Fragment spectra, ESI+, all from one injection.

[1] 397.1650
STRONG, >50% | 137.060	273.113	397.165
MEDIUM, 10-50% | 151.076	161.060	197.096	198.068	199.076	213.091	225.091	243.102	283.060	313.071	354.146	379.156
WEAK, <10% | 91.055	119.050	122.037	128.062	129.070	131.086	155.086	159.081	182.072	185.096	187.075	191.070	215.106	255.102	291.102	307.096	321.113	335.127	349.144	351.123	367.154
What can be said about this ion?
Ion formula C23H25O6+; adduct and structure open. Collision energy 27.5.
Peak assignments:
m/z 91.055 C7H7+
m/z 119.050 C8H7O+
m/z 129.070 C10H9+
m/z 131.086 C10H11+
m/z 137.060 C8H9O2+
m/z 151.076 C9H11O2+
m/z 155.086 C12H11+
m/z 159.081 C11H11O+
m/z 161.060 C10H9O2+
m/z 185.096 C13H13O+
m/z 187.075 C12H11O2+
m/z 191.070 C11H11O3+
m/z 197.096 C14H13O+
m/z 198.068 C13H10O2+•
m/z 199.076 C13H11O2+
m/z 213.091 C14H13O2+
m/z 225.091 C15H13O2+
m/z 243.102 C15H15O3+
m/z 255.102 C16H15O3+
m/z 273.113 C16H17O4+
m/z 283.060 C16H11O5+
m/z 291.102 C19H15O3+
m/z 313.071 C17H13O6+ (C6H12 lost)
m/z 321.113 C20H17O4+ (C3H8O2 lost)
m/z 349.144 C22H21O4+ (CH4O2 lost)
m/z 351.123 C21H19O5+ (C2H6O lost)
m/z 354.146 C21H22O5+•
m/z 367.154 C22H23O5+ (CH2O lost)
m/z 397.165 precursor

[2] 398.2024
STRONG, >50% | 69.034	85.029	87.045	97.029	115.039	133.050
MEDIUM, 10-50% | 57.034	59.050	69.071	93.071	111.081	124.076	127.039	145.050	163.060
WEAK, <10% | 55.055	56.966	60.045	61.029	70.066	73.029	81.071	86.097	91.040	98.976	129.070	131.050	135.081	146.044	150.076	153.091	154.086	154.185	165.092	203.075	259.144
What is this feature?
Ion formula C16H32NO10+; adduct and structure open. Collision energy 27.5.
Peak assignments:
m/z 55.055 C4H7+
m/z 57.034 C3H5O+
m/z 59.050 C3H7O+
m/z 61.029 C2H5O2+
m/z 69.034 C4H5O+
m/z 69.071 C5H9+
m/z 73.029 C3H5O2+
m/z 81.071 C6H9+
m/z 85.029 C4H5O2+
m/z 87.045 C4H7O2+
m/z 91.040 C3H7O3+
m/z 93.071 C7H9+
m/z 97.029 C5H5O2+
m/z 111.081 C7H11O+
m/z 115.039 C5H7O3+
m/z 127.039 C6H7O3+
m/z 129.070 C10H9+
m/z 131.050 C9H7O+
m/z 133.050 C5H9O4+
m/z 135.081 C9H11O+
m/z 145.050 C6H9O4+
m/z 150.076 C5H12NO4+
m/z 153.091 C9H13O2+
m/z 154.086 C8H12NO2+
m/z 163.060 C6H11O5+
m/z 165.092 C10H13O2+

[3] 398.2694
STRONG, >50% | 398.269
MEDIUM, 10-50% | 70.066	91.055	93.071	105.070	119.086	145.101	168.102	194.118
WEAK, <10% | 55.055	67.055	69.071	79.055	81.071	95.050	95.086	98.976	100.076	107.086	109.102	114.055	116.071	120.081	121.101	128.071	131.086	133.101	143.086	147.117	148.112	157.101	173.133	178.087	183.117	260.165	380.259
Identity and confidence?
Ion formula C25H36NO3+; adduct and structure open. Collision energy 27.5.
Peak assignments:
m/z 55.055 C4H7+
m/z 67.055 C5H7+
m/z 69.071 C5H9+
m/z 70.066 C4H8N+
m/z 79.055 C6H7+
m/z 81.071 C6H9+
m/z 91.055 C7H7+
m/z 93.071 C7H9+
m/z 95.050 C6H7O+
m/z 95.086 C7H11+
m/z 100.076 C5H10NO+
m/z 105.070 C8H9+
m/z 107.086 C8H11+
m/z 109.102 C8H13+
m/z 114.055 C5H8NO2+
m/z 116.071 C5H10NO2+
m/z 119.086 C9H11+
m/z 120.081 C8H10N+
m/z 121.101 C9H13+
m/z 128.071 C6H10NO2+
m/z 131.086 C10H11+
m/z 133.101 C10H13+
m/z 143.086 C11H11+
m/z 145.101 C11H13+
m/z 147.117 C11H15+
m/z 148.112 C10H14N+
m/z 157.101 C12H13+
m/z 168.102 C9H14NO2+
m/z 173.133 C13H17+
m/z 178.087 C10H12NO2+
m/z 183.117 C14H15+
m/z 194.118 C11H16NO2+
m/z 260.165 C16H22NO2+
m/z 380.259 C25H34NO2+ (H2O lost)
m/z 398.269 precursor

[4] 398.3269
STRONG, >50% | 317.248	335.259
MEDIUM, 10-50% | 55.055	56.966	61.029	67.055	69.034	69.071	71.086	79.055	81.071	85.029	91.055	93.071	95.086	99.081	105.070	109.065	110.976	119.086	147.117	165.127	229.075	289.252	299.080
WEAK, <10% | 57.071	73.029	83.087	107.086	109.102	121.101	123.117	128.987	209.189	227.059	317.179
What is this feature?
Ion C23H44NO4+, likely [M+NH4]+ of C23H40O4; structure open. Collision energy 27.5.
Peak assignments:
m/z 55.055 C4H7+
m/z 57.071 C4H9+
m/z 61.029 C2H5O2+
m/z 67.055 C5H7+
m/z 69.034 C4H5O+
m/z 69.071 C5H9+
m/z 71.086 C5H11+
m/z 73.029 C3H5O2+
m/z 79.055 C6H7+
m/z 81.071 C6H9+
m/z 83.087 C6H11+
m/z 85.029 C4H5O2+
m/z 91.055 C7H7+
m/z 93.071 C7H9+
m/z 95.086 C7H11+
m/z 99.081 C6H11O+
m/z 105.070 C8H9+
m/z 107.086 C8H11+
m/z 109.065 C7H9O+
m/z 109.102 C8H13+
m/z 119.086 C9H11+
m/z 121.101 C9H13+
m/z 123.117 C9H15+
m/z 147.117 C11H15+
m/z 165.127 C11H17O+
m/z 289.252 C20H33O+
m/z 317.248 C21H33O2+ (C2H11NO2 lost)
m/z 335.259 C21H35O3+ (C2H9NO lost)

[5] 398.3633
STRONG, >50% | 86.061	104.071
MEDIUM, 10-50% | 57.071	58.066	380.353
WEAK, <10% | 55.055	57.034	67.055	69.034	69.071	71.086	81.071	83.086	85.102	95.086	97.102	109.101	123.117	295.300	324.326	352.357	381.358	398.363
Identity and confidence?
Ion C24H48NO3+, likely [M+H]+ of C24H47NO3; structure open. Collision energy 27.5.
Peak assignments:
m/z 57.071 C4H9+
m/z 58.066 C3H8N+
m/z 67.055 C5H7+
m/z 69.034 C4H5O+
m/z 71.086 C5H11+
m/z 81.071 C6H9+
m/z 85.102 C6H13+
m/z 86.061 C4H8NO+
m/z 95.086 C7H11+
m/z 104.071 C4H10NO2+
m/z 109.101 C8H13+
m/z 380.353 C24H46NO2+ (H2O lost)
m/z 398.363 precursor
Structure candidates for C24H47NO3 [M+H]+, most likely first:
CCCCCCCCCCCCCCCCCCCC(=O)NCC(C)C(=O)O (in silico) (17%)
something else (83%)

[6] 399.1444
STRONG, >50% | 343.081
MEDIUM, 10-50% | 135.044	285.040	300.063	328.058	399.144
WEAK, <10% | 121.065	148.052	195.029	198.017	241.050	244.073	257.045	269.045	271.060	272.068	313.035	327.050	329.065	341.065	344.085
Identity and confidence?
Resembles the [M+H-H2O]+ spectrum of 5,7,3',4',5'-Pentamethoxyflavone (COc1cc(OC)c2c(=O)cc(-c3cc(OC)c(OC)c(OC)c3)oc2c1, m/z 355.1176); the precursor differs by +C2H4O. (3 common, 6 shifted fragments) That gives C22H23O7+. Treat the relationship as a lead only. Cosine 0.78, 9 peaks. Collision energy 27.5.
Peak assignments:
m/z 257.045 C14H9O5+
m/z 271.060 C15H11O5+
m/z 285.040 C15H9O6+
m/z 300.063 C16H12O6+•
m/z 327.050 C17H11O7+ (C5H12 lost)
m/z 328.058 C17H12O7+•
m/z 343.081 C18H15O7+ (C4H8 lost)
m/z 399.144 precursor

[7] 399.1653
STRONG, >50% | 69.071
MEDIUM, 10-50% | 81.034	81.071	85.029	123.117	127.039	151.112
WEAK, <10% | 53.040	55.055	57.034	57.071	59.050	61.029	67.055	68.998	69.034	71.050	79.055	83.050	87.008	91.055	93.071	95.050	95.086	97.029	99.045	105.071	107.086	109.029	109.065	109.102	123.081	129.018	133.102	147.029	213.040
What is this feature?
Ion formula C19H27O9+; adduct and structure open. Collision energy 27.5.
Peak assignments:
m/z 61.029 C2H5O2+
m/z 67.055 C5H7+
m/z 68.998 C3HO2+
m/z 69.034 C4H5O+
m/z 69.071 C5H9+
m/z 81.034 C5H5O+
m/z 81.071 C6H9+
m/z 83.050 C5H7O+
m/z 85.029 C4H5O2+
m/z 95.086 C7H11+
m/z 107.086 C8H11+
m/z 109.029 C6H5O2+
m/z 109.102 C8H13+
m/z 123.117 C9H15+
m/z 127.039 C6H7O3+
m/z 129.018 C5H5O4+
m/z 147.029 C5H7O5+
m/z 151.112 C10H15O+

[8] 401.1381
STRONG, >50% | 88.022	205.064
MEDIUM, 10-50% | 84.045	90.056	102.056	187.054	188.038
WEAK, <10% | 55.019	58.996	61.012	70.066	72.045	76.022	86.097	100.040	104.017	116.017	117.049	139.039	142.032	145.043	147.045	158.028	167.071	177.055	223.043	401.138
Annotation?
No confident match or formula. Collision energy 27.5.

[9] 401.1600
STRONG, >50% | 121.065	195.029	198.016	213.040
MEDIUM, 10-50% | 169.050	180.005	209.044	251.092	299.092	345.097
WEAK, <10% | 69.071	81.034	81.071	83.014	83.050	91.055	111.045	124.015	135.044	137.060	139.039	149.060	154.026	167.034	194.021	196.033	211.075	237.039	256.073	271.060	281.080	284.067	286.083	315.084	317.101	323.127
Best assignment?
Ion C22H25O7+, likely [M+H]+ of C22H24O7; structure open. Collision energy 27.5.
Peak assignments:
m/z 83.050 C5H7O+
m/z 111.045 C6H7O2+
m/z 121.065 C8H9O+
m/z 167.034 C8H7O4+
m/z 169.050 C8H9O4+
m/z 195.029 C9H7O5+
m/z 198.016 C8H6O6+•
m/z 209.044 C10H9O5+
m/z 213.040 C9H9O6+
m/z 237.039 C11H9O6+
m/z 251.092 C13H15O5+
m/z 299.092 C17H15O5+
m/z 345.097 C18H17O7+ (C4H8 lost)
Structure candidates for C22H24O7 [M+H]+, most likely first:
COc1ccc(C2Oc3c(CC=C(C)C)c(O)c(OC)c(O)c3C(=O)C2O)cc1 (in silico) (9%)
COc1ccc(C2Oc3c(OC)c(O)c(CC=C(C)C)c(O)c3C(=O)C2O)cc1 (in silico) (7%)
something else (84%)

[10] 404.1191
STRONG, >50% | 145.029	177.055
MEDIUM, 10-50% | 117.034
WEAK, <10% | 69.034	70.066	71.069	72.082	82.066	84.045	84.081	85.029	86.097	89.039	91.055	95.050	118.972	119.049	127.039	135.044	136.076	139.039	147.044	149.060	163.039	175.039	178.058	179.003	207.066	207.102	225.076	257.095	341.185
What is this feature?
Ion formula C16H22NO11+; adduct and structure open. Collision energy 27.5.
Peak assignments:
m/z 89.039 C7H5+
m/z 117.034 C8H5O+
m/z 145.029 C9H5O2+
m/z 149.060 C9H9O2+
m/z 177.055 C10H9O3+
m/z 207.066 C11H11O4+

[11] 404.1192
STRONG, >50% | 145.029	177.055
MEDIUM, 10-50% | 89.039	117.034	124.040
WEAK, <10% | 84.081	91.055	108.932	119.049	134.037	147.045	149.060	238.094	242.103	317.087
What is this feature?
Ion formula C16H22NO11+; adduct and structure open. Collision energy 27.5.
Peak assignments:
m/z 89.039 C7H5+
m/z 117.034 C8H5O+
m/z 119.049 C8H7O+
m/z 145.029 C9H5O2+
m/z 147.045 C9H7O2+
m/z 149.060 C9H9O2+
m/z 177.055 C10H9O3+

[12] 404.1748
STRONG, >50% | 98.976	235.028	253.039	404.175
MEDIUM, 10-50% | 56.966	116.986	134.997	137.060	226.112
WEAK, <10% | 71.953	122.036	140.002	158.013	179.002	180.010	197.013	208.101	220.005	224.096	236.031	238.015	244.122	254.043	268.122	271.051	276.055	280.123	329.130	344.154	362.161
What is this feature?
Not annotated. Collision energy 27.5.

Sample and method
Study organism: Rhynchosia volubilis
Mass spectrometer: Q Exactive
Project: Reference metabolome of Rhynchosia volubilis, several tissues, redundant spectra removed
